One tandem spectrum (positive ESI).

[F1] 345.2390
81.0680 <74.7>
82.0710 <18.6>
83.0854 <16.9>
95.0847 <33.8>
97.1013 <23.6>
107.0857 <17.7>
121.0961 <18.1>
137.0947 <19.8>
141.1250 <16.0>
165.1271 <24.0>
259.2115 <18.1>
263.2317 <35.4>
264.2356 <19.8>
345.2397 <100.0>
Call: Ion formula C20H34NaO3+; adduct and structure open. Another ion of the same compound would help confirm this. Confidence 0.96. RT 5.8 min.
Assigned peaks: m/z 83.0854 C6H11+; m/z 95.0847 C7H11+; m/z 97.1013 C7H13+; m/z 107.0857 C8H11+; m/z 137.0947 C9H13O+; m/z 165.1271 C11H17O+; m/z 263.2317 C16H32NaO+ (loss of C4H2O2); m/z 345.2397 C20H34NaO3+ (precursor)

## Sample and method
Source: Homo sapiens
MS platform: maXis
Sample metadata: material: feces; extract: methanol-water (1:1); clinical group: healthy; method: reverse phase C18, ESI positive, maXis II
Title: twin study
